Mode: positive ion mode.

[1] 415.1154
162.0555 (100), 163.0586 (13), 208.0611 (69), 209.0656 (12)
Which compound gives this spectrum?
Composition C20H19N2O8+; not identified further. Confidence 0.98. Observed at 87 s.
Peaks: 208.0611 C10H10NO4+; 162.0555 C9H8NO2+

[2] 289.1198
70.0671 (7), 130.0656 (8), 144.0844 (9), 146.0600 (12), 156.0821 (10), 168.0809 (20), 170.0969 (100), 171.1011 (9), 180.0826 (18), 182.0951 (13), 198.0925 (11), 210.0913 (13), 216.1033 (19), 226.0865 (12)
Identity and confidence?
Likely formula C15H16N2O4 ([M+H]+, ion C15H17N2O4+). Confidence 0.97. Observed at 141 s.
Peaks: 226.0865 C14H12NO2+; 216.1033 C13H14NO2+; 210.0913 C14H12NO+; 198.0925 C13H12NO+; 182.0951 C10H14O3+•; 170.0969 C12H12N+; 168.0809 C12H10N+; 156.0821 C11H10N+; 146.0600 C9H8NO+; 130.0656 C9H8N+
Candidates for C15H16N2O4 [M+H]+, with the chance of each: O=C(O)CCC1NC(C(=O)O)Cc2c1[nH]c1ccccc21, p=0.49; O=C(O)CCC1(C(=O)O)NCCc2c1[nH]c1ccccc21, p=0.09; not listed, p=0.42

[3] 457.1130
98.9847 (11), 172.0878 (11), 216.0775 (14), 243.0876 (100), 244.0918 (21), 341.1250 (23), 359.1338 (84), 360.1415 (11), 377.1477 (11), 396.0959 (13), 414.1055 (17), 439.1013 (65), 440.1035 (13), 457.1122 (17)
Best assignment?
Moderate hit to flavin mononucleotide, Cc1cc2nc3c(=O)[nH]c(=O)nc-3n(CC(O)C(O)C(O)COP(=O)(O)O)c2cc1C; C17H21N4O9P as [M+H]+. The formula is firmer than the structure. Class: Nucleosides, nucleotides, and analogues / Flavin nucleotides. Observed at 149 s.
Peaks: 457.1122 C17H22N4O9P+ (precursor); 439.1013 C17H20N4O8P+; 414.1055 C16H21N3O8P+; 396.0959 C16H19N3O7P+; 377.1477 C17H21N4O6+; 216.0775 C11H10N3O2+; 172.0878 C10H10N3+; 98.9847 H4O4P+

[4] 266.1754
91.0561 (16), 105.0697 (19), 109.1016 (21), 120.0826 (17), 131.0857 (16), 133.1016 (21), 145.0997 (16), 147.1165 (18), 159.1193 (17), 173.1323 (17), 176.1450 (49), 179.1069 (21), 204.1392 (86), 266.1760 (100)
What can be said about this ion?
Composition C15H24NO3+; not identified further. Confidence 0.97. Observed at 154 s.
Peaks: 266.1760 C15H24NO3+ (precursor); 204.1392 C13H18NO+; 179.1069 C11H15O2+; 176.1450 C12H18N+; 173.1323 C13H17+; 147.1165 C11H15+; 133.1016 C10H13+; 131.0857 C10H11+; 109.1016 C8H13+; 105.0697 C8H9+

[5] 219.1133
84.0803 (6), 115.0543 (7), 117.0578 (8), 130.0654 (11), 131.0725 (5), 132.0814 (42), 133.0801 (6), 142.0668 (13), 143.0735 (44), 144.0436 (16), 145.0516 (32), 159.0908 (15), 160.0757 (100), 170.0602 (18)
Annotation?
Likely formula C12H14N2O2 ([M+H]+, ion C12H15N2O2+). Confidence 0.87. Observed at 159 s.
Peaks: 170.0602 C11H8NO+; 160.0757 C10H10NO+; 143.0735 C10H9N+•; 132.0814 C9H10N+; 130.0654 C9H8N+; 115.0543 C9H7+; 84.0803 C5H10N+

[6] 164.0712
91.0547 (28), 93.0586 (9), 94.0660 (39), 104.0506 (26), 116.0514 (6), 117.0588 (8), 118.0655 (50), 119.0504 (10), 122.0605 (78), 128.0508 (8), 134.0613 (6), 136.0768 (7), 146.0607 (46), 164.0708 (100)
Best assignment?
Composition C9H10NO2+; not identified further. Confidence 1.00. Observed at 162 s.
Peaks: 164.0708 C9H10NO2+ (precursor); 146.0607 C9H8NO+; 136.0768 C8H10NO+; 134.0613 C8H8NO+; 128.0508 C9H6N+; 122.0605 C7H8NO+; 119.0504 C8H7O+; 118.0655 C8H8N+; 104.0506 C7H6N+; 94.0660 C6H8N+; 91.0547 C7H7+

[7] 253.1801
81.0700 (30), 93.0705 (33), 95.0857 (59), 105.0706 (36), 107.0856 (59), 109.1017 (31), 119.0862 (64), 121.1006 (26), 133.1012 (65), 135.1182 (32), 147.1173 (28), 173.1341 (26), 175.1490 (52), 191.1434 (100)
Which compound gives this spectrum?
Composition C15H25O3+; not identified further. Confidence 1.00. Observed at 170 s.
Peaks: 191.1434 C13H19O+; 175.1490 C13H19+; 147.1173 C11H15+; 135.1182 C10H15+; 133.1012 C10H13+; 121.1006 C9H13+; 119.0862 C9H11+; 109.1017 C8H13+; 107.0856 C8H11+; 105.0706 C8H9+; 95.0857 C7H11+; 93.0705 C7H9+; 81.0700 C6H9+

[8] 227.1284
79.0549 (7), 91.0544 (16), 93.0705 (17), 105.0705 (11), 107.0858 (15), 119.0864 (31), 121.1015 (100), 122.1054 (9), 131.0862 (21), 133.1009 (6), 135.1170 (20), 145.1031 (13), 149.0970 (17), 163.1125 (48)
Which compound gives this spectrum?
Composition C12H19O4+; not identified further. Confidence 1.00. Observed at 175 s.
Peaks: 163.1125 C11H15O+; 149.0970 C10H13O+; 135.1170 C10H15+; 133.1009 C10H13+; 131.0862 C10H11+; 121.1015 C9H13+; 119.0864 C9H11+; 107.0858 C8H11+; 105.0705 C8H9+; 93.0705 C7H9+; 91.0544 C7H7+; 79.0549 C6H7+

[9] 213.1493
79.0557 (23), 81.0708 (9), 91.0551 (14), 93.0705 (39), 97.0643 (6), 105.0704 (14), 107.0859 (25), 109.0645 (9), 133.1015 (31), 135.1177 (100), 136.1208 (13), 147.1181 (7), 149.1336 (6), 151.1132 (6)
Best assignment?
Composition C12H21O3+; not identified further. Confidence 1.00. Observed at 177 s.
Peaks: 151.1132 C10H15O+; 149.1336 C11H17+; 147.1181 C11H15+; 135.1177 C10H15+; 133.1015 C10H13+; 109.0645 C7H9O+; 107.0859 C8H11+; 105.0704 C8H9+; 97.0643 C6H9O+; 93.0705 C7H9+; 91.0551 C7H7+; 81.0708 C6H9+

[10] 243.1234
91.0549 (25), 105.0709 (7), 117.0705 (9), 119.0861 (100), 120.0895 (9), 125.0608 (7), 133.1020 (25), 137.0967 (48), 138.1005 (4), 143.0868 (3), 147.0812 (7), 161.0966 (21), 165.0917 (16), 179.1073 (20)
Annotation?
Likely formula C12H18O5 ([M+H]+, ion C12H19O5+). Confidence 0.86. Observed at 177 s.
Peaks: 179.1073 C11H15O2+; 165.0917 C10H13O2+; 161.0966 C11H13O+; 147.0812 C10H11O+; 137.0967 C9H13O+; 133.1020 C10H13+; 125.0608 C7H9O2+; 119.0861 C9H11+; 117.0705 C9H9+; 105.0709 C8H9+; 91.0549 C7H7+

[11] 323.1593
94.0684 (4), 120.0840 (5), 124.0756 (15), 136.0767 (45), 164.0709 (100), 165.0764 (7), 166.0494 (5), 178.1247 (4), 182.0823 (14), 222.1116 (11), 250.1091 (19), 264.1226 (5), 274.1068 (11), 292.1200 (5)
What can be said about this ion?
Composition C16H23N2O5+; not identified further. Confidence 0.98. Observed at 187 s.
Peaks: 292.1200 C15H18NO5+; 250.1091 C13H16NO4+; 182.0823 C9H12NO3+; 164.0709 C9H10NO2+; 136.0767 C8H10NO+; 124.0756 C7H10NO+

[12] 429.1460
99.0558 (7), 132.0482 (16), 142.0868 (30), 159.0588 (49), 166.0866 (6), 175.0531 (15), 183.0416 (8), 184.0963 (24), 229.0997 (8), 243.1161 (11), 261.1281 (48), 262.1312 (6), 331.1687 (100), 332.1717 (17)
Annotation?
Likely formula C15H29N2O8PS ([M+H]+, ion C15H30N2O8PS+). Likely class: Carboxylic acids and derivatives. Confidence 0.92. Observed at 188 s.
Peaks: 331.1687 C15H27N2O4S+; 261.1281 C11H21N2O3S+; 229.0997 C11H18O3P+; 175.0531 C7H12O3P+; 166.0866 C9H12NO2+; 159.0588 C6H11N2OS+; 142.0868 C7H12NO2+; 132.0482 C5H10NOS+; 99.0558 C4H7N2O+
Candidates for C15H29N2O8PS [M+H]+, with the chance of each: butanoyl-4'-phosphopantetheine, CCCC(=O)SCCNC(=O)CCNC(=O)C(O)C(C)(C)COP(=O)(O)O, p=0.48; not listed, p=0.52

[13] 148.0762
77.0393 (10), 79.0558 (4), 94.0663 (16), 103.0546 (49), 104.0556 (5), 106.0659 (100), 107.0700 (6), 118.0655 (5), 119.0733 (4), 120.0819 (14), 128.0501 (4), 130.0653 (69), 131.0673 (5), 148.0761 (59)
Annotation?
Composition C9H10NO+; not identified further. Likely class: Quinolines and derivatives. Confidence 1.00. Observed at 189 s.
Peaks: 148.0761 C9H10NO+ (precursor); 130.0653 C9H8N+; 120.0819 C8H10N+; 118.0655 C8H8N+; 106.0659 C7H8N+; 103.0546 C8H7+; 94.0663 C6H8N+; 77.0393 C6H5+

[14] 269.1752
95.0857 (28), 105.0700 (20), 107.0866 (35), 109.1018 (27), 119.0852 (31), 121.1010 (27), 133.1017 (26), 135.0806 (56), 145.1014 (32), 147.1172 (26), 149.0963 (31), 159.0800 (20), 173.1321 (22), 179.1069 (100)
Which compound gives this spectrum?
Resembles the [M+H]+ spectrum of artemisinin (CC1CCC2C(C)C(=O)OC3OC4(C)CCC1C32OO4, m/z 283.1540); the precursor differs by +H2 -O. Formula C15H24O4, [M+H]+. The link is tentative. Observed at 191 s.
Peaks: 179.1069 C11H15O2+; 149.0963 C10H13O+; 147.1172 C11H15+; 145.1014 C11H13+; 135.0806 C9H11O+; 133.1017 C10H13+; 121.1010 C9H13+; 119.0852 C9H11+; 109.1018 C8H13+; 107.0866 C8H11+; 105.0700 C8H9+; 95.0857 C7H11+

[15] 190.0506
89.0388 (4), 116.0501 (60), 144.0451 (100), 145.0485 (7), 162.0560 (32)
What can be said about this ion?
Putatively Kynurenic acid (C10H7NO3, [M+H]+): O=C(O)c1cc(=O)c2ccccc2[nH]1. Belongs to Quinolines and derivatives. Observed at 194 s.
Peaks: 162.0560 C9H8NO2+; 144.0451 C9H6NO+; 116.0501 C8H6N+; 89.0388 C7H5+

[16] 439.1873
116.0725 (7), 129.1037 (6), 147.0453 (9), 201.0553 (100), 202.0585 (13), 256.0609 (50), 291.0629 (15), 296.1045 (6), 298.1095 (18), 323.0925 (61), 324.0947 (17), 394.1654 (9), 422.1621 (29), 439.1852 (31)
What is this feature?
Best ion formula, uncertain: C24H27N2O6+. Confidence 0.88. Observed at 195 s.
Peaks: 439.1852 C24H27N2O6+ (precursor); 422.1621 C24H24NO6+; 394.1654 C23H24NO5+; 323.0925 C19H15O5+; 298.1095 C17H16NO4+; 291.0629 C13H11N2O6+; 256.0609 C14H10NO4+; 201.0553 C12H9O3+; 147.0453 C9H7O2+; 129.1037 C6H13N2O+

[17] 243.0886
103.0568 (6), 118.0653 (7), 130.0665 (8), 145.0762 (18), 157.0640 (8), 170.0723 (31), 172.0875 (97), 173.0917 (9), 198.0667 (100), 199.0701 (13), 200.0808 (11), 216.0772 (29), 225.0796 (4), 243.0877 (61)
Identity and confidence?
Putatively lumichrome (C12H10N4O2, [M+H]+): Cc1cc2nc3[nH]c(=O)[nH]c(=O)c3nc2cc1C. Class: Organoheterocyclic compounds / Pteridines and derivatives. Observed at 207 s.
Peaks: 243.0877 C12H11N4O2+ (precursor); 216.0772 C11H10N3O2+; 198.0667 C11H8N3O+; 172.0875 C10H10N3+; 170.0723 C10H8N3+; 145.0762 C9H9N2+; 130.0665 C9H8N+; 118.0653 C8H8N+

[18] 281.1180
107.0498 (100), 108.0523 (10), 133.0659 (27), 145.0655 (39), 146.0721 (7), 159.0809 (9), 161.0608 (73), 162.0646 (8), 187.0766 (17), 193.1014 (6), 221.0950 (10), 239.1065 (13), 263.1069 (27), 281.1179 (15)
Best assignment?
Composition C18H17O3+; not identified further. Confidence 1.00. Observed at 209 s.
Peaks: 281.1179 C18H17O3+ (precursor); 263.1069 C18H15O2+; 239.1065 C16H15O2+; 193.1014 C15H13+; 187.0766 C12H11O2+; 161.0608 C10H9O2+; 159.0809 C11H11O+; 145.0655 C10H9O+; 133.0659 C9H9O+; 107.0498 C7H7O+

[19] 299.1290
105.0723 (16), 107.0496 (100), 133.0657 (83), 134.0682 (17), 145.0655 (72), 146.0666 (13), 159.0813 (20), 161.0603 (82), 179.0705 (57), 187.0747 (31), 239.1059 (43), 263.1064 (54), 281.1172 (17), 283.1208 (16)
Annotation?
Composition C18H19O4+; not identified further. Confidence 1.00. Observed at 210 s.
Peaks: 281.1172 C18H17O3+; 263.1064 C18H15O2+; 179.0705 C10H11O3+; 161.0603 C10H9O2+; 159.0813 C11H11O+; 145.0655 C10H9O+; 133.0657 C9H9O+; 107.0496 C7H7O+

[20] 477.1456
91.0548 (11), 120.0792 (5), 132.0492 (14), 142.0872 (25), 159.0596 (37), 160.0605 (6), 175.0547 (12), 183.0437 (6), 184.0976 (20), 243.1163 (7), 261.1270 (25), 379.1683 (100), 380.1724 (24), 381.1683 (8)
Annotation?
Likely formula C19H29N2O8PS ([M+H]+, ion C19H30N2O8PS+). Likely class: Carboxylic acids and derivatives. Confidence 0.93. Observed at 218 s.
Peaks: 379.1683 C19H27N2O4S+; 184.0976 C9H14NO3+; 159.0596 C6H11N2OS+; 142.0872 C7H12NO2+; 91.0548 C7H7+
Candidates for C19H29N2O8PS [M+H]+, with the chance of each: CC(C)(COP(=O)(O)O)C(O)C(=O)NCCC(=O)NCCSC(=O)Cc1ccccc1 (in silico), p=0.22; not listed, p=0.78

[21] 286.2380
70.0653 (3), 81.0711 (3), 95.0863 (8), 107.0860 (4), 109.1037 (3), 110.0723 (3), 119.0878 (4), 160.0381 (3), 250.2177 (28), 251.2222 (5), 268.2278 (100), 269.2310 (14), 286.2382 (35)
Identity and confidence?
Likely formula C16H31NO3 ([M+H]+, ion C16H32NO3+). Confidence 0.94. Observed at 219 s.
Peaks: 286.2382 C16H32NO3+ (precursor); 268.2278 C16H30NO2+; 250.2177 C16H28NO+; 107.0860 C8H11+; 95.0863 C7H11+
Candidates for C16H31NO3 [M+H]+, with the chance of each: CC1NC(CCCCCCCCCC(=O)O)CCC1O (in silico), p=0.14; not listed, p=0.86

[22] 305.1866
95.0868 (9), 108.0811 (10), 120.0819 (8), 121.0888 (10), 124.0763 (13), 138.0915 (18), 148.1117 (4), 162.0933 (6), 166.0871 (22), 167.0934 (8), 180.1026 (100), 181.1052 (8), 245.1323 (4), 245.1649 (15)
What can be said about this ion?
Composition C17H25N2O3+; not identified further. Confidence 0.98. Observed at 219 s.
Peaks: 245.1649 C15H21N2O+; 180.1026 C10H14NO2+; 166.0871 C9H12NO2+; 148.1117 C10H14N+; 138.0915 C8H12NO+; 124.0763 C7H10NO+; 120.0819 C8H10N+; 108.0811 C7H10N+; 95.0868 C7H11+

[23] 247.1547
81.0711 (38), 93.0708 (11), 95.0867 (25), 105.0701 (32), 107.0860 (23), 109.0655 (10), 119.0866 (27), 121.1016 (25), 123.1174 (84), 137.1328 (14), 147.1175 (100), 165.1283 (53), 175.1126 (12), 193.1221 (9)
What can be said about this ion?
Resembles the [M+H]+ spectrum of FA 12:2;O2 (m/z 229.1434); the precursor differs by +H2O. That gives C12H23O5+. Most simply water added: a hydrated form, or a less dehydrated ion of the same compound, position undetermined. Treat the relationship as a lead only. Observed at 226 s.
Peaks: 193.1221 C12H17O2+; 175.1126 C12H15O+; 165.1283 C11H17O+; 147.1175 C11H15+; 137.1328 C10H17+; 123.1174 C9H15+; 121.1016 C9H13+; 119.0866 C9H11+; 109.0655 C7H9O+; 107.0860 C8H11+; 105.0701 C8H9+; 95.0867 C7H11+; 93.0708 C7H9+; 81.0711 C6H9+

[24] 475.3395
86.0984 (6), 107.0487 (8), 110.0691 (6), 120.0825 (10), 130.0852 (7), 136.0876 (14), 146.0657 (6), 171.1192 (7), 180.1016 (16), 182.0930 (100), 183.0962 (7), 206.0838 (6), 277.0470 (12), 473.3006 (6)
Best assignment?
Unknown. Observed at 231 s.

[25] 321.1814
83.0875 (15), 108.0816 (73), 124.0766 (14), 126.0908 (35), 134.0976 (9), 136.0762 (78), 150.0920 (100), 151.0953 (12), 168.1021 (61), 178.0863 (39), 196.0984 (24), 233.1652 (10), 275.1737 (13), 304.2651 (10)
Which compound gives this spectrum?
Likely formula C17H24N2O4 ([M+H]+, ion C17H25N2O4+). Confidence 0.88. Observed at 235 s.
Peaks: 233.1652 C14H21N2O+; 196.0984 C10H14NO3+; 178.0863 C10H12NO2+; 168.1021 C9H14NO2+; 150.0920 C9H12NO+; 136.0762 C8H10NO+; 134.0976 C9H12N+; 126.0908 C7H12NO+; 124.0766 C7H10NO+; 108.0816 C7H10N+

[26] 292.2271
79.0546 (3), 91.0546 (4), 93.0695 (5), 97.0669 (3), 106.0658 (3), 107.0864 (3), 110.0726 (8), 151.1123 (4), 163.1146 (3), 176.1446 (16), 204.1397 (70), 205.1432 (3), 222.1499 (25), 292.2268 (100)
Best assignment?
Composition C18H30NO2+; not identified further. Confidence 0.99. Observed at 236 s.
Peaks: 292.2268 C18H30NO2+ (precursor); 222.1499 C13H20NO2+; 204.1397 C13H18NO+; 176.1446 C12H18N+; 151.1123 C10H15O+; 107.0864 C8H11+; 106.0658 C7H8N+; 93.0695 C7H9+; 91.0546 C7H7+; 79.0546 C6H7+

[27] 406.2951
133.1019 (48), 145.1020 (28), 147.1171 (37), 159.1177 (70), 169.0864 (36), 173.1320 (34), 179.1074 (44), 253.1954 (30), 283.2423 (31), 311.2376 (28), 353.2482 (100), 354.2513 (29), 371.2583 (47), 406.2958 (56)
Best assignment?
Best ion formula, uncertain: C24H40NO4+. Confidence 0.86. Observed at 247 s.
Peaks: 406.2958 C24H40NO4+ (precursor); 371.2583 C24H35O3+; 353.2482 C24H33O2+; 311.2376 C22H31O+; 283.2423 C21H31+; 179.1074 C11H15O2+; 169.0864 C9H13O3+; 159.1177 C12H15+; 147.1171 C11H15+; 145.1020 C11H13+; 133.1019 C10H13+

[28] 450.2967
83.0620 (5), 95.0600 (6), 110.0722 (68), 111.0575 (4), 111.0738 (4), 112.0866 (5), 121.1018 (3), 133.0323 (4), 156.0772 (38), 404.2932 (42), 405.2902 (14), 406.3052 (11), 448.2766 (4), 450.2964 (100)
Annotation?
Likely formula C24H39N3O5 ([M+H]+, ion C24H40N3O5+). Likely class: Carboxylic acids and derivatives. Confidence 0.72. Observed at 251 s.
Peaks: 450.2964 C24H40N3O5+ (precursor); 404.2932 C23H38N3O3+; 156.0772 C6H10N3O2+; 121.1018 C9H13+; 112.0866 C5H10N3+; 110.0722 C5H8N3+; 95.0600 C5H7N2+

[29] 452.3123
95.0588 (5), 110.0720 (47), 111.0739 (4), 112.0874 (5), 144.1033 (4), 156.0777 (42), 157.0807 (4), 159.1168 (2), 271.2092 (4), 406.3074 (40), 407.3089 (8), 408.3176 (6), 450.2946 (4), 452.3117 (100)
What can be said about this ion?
Likely formula C24H41N3O5 ([M+H]+, ion C24H42N3O5+). Likely class: Carboxylic acids and derivatives. Confidence 0.92. Observed at 256 s.
Peaks: 452.3117 C24H42N3O5+ (precursor); 406.3074 C23H40N3O3+; 159.1168 C12H15+; 156.0777 C6H10N3O2+; 144.1033 C7H14NO2+; 112.0874 C5H10N3+; 110.0720 C5H8N3+
Candidates for C24H41N3O5 [M+H]+, with the chance of each: O=C(O)CCCCCCCCCCCCCCCCC(=O)NC(Cc1cnc[nH]1)C(=O)O (in silico), p=0.12; O=C(CCCCCCCC1OC1CCCCCCCCO)NC(Cc1cnc[nH]1)C(=O)O (in silico), p=0.04; not listed, p=0.84

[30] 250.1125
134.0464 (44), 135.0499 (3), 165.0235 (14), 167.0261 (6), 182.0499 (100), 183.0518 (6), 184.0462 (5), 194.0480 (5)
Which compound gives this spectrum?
Likely formula C11H15N5S ([M+H]+, ion C11H16N5S+). Likely class: Imidazopyrimidines. Confidence 0.98. Observed at 266 s.
Peaks: 182.0499 C6H8N5S+; 165.0235 C6H5N4S+; 134.0464 C5H4N5+
Candidates for C11H15N5S [M+H]+, with the chance of each: N-(3-methylbut-2-enyl)-2-methylsulfanyl-7H-purin-6-amine, CSc1nc(NCC=C(C)C)c2[nH]cnc2n1, p=0.34; not listed, p=0.66

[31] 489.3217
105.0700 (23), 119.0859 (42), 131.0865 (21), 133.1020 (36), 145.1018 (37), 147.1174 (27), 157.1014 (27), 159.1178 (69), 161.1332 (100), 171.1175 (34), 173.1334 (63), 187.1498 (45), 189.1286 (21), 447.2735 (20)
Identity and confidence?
Level 3: related to the [M+H]+ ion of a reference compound, CC1CCC2(C(=O)O)CCC3(C)C(=CCC4C5(C)C(O)C(O)C(O)C(C)(C)C5CCC43C)C2C1(C)O, with -CH4 (-16.0313 Da). So [M+H]+ of C29H44O6. The formula is firmer than the structure. Observed at 269 s.
Peaks: 189.1286 C13H17O+; 187.1498 C14H19+; 173.1334 C13H17+; 171.1175 C13H15+; 161.1332 C12H17+; 159.1178 C12H15+; 157.1014 C12H13+; 147.1174 C11H15+; 145.1018 C11H13+; 133.1020 C10H13+; 131.0865 C10H11+; 119.0859 C9H11+; 105.0700 C8H9+

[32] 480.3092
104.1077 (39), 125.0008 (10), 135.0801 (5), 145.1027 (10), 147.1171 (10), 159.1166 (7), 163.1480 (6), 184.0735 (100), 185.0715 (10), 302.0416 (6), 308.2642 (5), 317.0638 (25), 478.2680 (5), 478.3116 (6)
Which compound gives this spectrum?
Lipid: LPC 15:1 (C23H46NO7P, [M+H]+). Observed at 274 s.
Peaks: 184.0735 C5H15NO4P+; 163.1480 C12H19+; 159.1166 C12H15+; 147.1171 C11H15+; 135.0801 C9H11O+; 125.0008 C2H6O4P+; 104.1077 C5H14NO+

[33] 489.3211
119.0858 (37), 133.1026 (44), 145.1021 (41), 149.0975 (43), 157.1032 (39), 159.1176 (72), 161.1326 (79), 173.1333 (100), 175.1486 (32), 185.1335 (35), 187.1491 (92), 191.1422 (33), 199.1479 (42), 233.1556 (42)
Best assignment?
Likely formula C29H44O6 ([M+H]+, ion C29H45O6+). Confidence 0.75. Observed at 290 s.
Peaks: 233.1556 C15H21O2+; 199.1479 C15H19+; 187.1491 C14H19+; 185.1335 C14H17+; 175.1486 C13H19+; 173.1333 C13H17+; 161.1326 C12H17+; 159.1176 C12H15+; 149.0975 C10H13O+; 145.1021 C11H13+; 133.1026 C10H13+; 119.0858 C9H11+
Candidates for C29H44O6 [M+H]+, with the chance of each: CC1(C)CCC2(C(=O)O)CCC3=C(CCC4C3(C)CCC3C4(C)CC(O)C(O)C3(C)C(=O)O)C2C1, p=0.30; not listed, p=0.70

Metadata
Source: Mus musculus
MS platform: maXis
Study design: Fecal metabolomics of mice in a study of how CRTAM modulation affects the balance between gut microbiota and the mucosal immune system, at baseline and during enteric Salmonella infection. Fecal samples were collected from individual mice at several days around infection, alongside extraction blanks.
Sex: male
Time: day 10
Treatment: Salmonella infection
Extract: 50% methanol
Health: healthy
Method: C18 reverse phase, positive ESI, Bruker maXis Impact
Material: feces
Dataset: SEED - Mouse Fecal Samples
Keywords: mouse, fecal, CMI, SEED
Repository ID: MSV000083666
